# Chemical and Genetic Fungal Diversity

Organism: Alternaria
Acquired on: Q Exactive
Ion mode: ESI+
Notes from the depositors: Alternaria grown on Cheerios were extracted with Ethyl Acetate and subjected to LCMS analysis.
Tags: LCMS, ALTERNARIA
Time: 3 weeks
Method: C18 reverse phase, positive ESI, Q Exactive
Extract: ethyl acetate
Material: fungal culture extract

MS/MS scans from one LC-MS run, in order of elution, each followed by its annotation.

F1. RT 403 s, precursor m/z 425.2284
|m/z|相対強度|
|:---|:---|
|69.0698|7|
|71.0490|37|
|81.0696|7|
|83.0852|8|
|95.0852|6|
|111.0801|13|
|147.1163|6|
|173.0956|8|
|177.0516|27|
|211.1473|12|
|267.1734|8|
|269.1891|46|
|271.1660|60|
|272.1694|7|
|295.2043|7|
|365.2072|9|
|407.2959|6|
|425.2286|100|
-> C24H34NaO5+; most likely C24H34O5 as [M+Na]+. No structure assigned.
Fragment ions: 69.0698: C5H9+; 71.0490: C4H7O+; 81.0696: C6H9+; 83.0852: C6H11+; 95.0852: C7H11+; 111.0801: C7H11O+; 147.1163: C11H15+; 173.0956: C12H13O+; 177.0516: C8H10NaO3+; 211.1473: C16H19+; 267.1734: C19H23O+ (loss of C5H11NaO4); 269.1891: C19H25O+ (loss of C5H9NaO4); 271.1660: C16H24NaO2+ (loss of C8H10O3); 295.2043: C21H27O+ (loss of C3H7NaO4); 365.2072: C22H30NaO3+ (loss of C2H4O2); 425.2286: precursor

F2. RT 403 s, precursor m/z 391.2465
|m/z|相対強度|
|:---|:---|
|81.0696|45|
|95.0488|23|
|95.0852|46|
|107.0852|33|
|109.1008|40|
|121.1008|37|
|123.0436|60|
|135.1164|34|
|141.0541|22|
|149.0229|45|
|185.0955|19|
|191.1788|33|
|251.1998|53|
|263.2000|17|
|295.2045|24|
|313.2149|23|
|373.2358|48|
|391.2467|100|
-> The ion is C23H35O5+. Class: Prenol lipids.
Fragment ions: 81.0696: C6H9+; 95.0488: C6H7O+; 95.0852: C7H11+; 107.0852: C8H11+; 109.1008: C8H13+; 123.0436: C7H7O2+; 135.1164: C10H15+; 141.0541: C7H9O3+; 149.0229: C8H5O3+; 185.0955: C13H13O+; 191.1788: C14H23+; 251.1998: C16H27O2+ (loss of C7H8O3); 263.2000: C17H27O2+ (loss of C6H8O3); 295.2045: C21H27O+ (loss of C2H8O4); 313.2149: C21H29O2+ (loss of C2H6O3); 373.2358: C23H33O4+ (loss of H2O); 391.2467: precursor

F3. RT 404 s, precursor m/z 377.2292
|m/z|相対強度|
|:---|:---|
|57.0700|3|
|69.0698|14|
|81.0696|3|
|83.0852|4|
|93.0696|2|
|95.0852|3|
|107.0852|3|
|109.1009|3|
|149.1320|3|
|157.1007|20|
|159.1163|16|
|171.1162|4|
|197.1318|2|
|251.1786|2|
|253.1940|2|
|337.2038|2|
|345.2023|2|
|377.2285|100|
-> C20H34NaO5+; most likely C20H34O5 as [M+Na]+. No structure assigned.
Fragment ions: 57.0700: C4H9+; 69.0698: C5H9+; 81.0696: C6H9+; 83.0852: C6H11+; 93.0696: C7H9+; 95.0852: C7H11+; 107.0852: C8H11+; 109.1009: C8H13+; 149.1320: C11H17+; 157.1007: C12H13+; 159.1163: C12H15+; 171.1162: C13H15+; 197.1318: C15H17+ (loss of C5H17NaO5); 251.1786: C19H23+ (loss of CH11NaO5); 253.1940: C19H25+ (loss of CH9NaO5); 345.2023: C19H30NaO4+ (loss of CH4O); 377.2285: precursor

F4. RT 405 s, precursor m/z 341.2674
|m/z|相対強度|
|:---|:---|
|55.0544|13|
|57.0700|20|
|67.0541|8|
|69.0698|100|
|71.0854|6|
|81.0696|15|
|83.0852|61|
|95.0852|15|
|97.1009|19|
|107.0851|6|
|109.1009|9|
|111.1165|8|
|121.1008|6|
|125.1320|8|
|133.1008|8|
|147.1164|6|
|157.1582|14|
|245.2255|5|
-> C20H37O4+; most likely C20H36O4 as [M+H]+. No structure assigned.
Fragment ions: 55.0544: C4H7+; 57.0700: C4H9+; 67.0541: C5H7+; 69.0698: C5H9+; 71.0854: C5H11+; 81.0696: C6H9+; 83.0852: C6H11+; 95.0852: C7H11+; 97.1009: C7H13+; 107.0851: C8H11+; 109.1009: C8H13+; 111.1165: C8H15+; 125.1320: C9H17+; 133.1008: C10H13+; 147.1164: C11H15+ (loss of C9H22O4); 157.1582: C10H21O+ (loss of C10H16O3); 245.2255: C18H29+ (loss of C2H8O4)

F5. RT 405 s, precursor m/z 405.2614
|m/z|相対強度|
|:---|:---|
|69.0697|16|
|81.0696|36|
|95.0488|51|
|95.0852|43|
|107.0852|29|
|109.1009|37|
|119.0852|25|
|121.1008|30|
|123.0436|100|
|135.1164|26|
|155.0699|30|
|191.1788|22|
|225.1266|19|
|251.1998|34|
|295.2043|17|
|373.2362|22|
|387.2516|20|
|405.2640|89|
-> C24H37O5+; most likely C24H36O5 as [M+H]+. No structure assigned. Class: Prenol lipids.
Fragment ions: 69.0697: C5H9+; 81.0696: C6H9+; 95.0488: C6H7O+; 95.0852: C7H11+; 107.0852: C8H11+; 109.1009: C8H13+; 119.0852: C9H11+; 123.0436: C7H7O2+; 135.1164: C10H15+; 155.0699: C8H11O3+; 191.1788: C14H23+; 251.1998: C16H27O2+ (loss of C8H10O3); 295.2043: C21H27O+ (loss of C3H10O4); 373.2362: C23H33O4+ (loss of CH4O); 387.2516: C24H35O4+ (loss of H2O); 405.2640: precursor

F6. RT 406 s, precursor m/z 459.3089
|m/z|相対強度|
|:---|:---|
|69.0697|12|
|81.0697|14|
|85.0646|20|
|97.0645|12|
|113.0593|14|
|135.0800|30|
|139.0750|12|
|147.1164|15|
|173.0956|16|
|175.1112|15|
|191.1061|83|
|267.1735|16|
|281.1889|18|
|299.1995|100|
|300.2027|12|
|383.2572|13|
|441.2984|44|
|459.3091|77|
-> The ion is C28H43O5+.
Fragment ions: 69.0697: C5H9+; 81.0697: C6H9+; 85.0646: C5H9O+; 97.0645: C6H9O+; 113.0593: C6H9O2+; 135.0800: C9H11O+; 139.0750: C8H11O2+; 147.1164: C11H15+; 173.0956: C12H13O+; 175.1112: C12H15O+; 191.1061: C12H15O2+; 267.1735: C19H23O+ (loss of C9H20O4); 281.1889: C20H25O+ (loss of C8H18O4); 299.1995: C20H27O2+ (loss of C8H16O3); 383.2572: C25H35O3+ (loss of C3H8O2); 441.2984: C28H41O4+ (loss of H2O); 459.3091: precursor

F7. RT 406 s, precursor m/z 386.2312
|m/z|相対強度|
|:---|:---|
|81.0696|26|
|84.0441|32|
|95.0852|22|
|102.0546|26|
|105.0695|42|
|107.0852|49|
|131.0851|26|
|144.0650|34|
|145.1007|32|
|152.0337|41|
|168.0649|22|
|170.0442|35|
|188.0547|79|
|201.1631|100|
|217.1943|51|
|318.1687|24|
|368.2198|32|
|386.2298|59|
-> C23H32NO4+; most likely C23H31NO4 as [M+H]+. No structure assigned.
Fragment ions: 81.0696: C6H9+; 84.0441: C4H6NO+; 95.0852: C7H11+; 102.0546: C4H8NO2+; 105.0695: C8H9+; 107.0852: C8H11+; 131.0851: C10H11+; 144.0650: C6H10NO3+; 145.1007: C11H13+; 152.0337: C7H6NO3+; 168.0649: C8H10NO3+; 170.0442: C7H8NO4+; 201.1631: C15H21+ (loss of C8H11NO4); 217.1943: C16H25+ (loss of C7H7NO4); 318.1687: C18H24NO4+ (loss of C5H8); 368.2198: C23H30NO3+ (loss of H2O); 386.2298: precursor

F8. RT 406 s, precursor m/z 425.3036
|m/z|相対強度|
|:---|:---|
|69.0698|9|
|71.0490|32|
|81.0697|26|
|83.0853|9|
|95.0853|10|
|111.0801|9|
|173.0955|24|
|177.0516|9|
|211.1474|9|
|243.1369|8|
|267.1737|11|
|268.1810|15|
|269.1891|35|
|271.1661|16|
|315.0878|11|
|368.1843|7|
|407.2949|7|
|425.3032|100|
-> Tentative composition C28H41O3+.
Fragment ions: 69.0698: C5H9+; 71.0490: C4H7O+; 81.0697: C6H9+; 83.0853: C6H11+; 95.0853: C7H11+; 111.0801: C7H11O+; 173.0955: C12H13O+; 211.1474: C16H19+; 243.1369: C16H19O2+ (loss of C12H22O); 267.1737: C19H23O+ (loss of C9H18O2); 268.1810: C19H24O+•; 269.1891: C19H25O+ (loss of C9H16O2); 425.3032: precursor
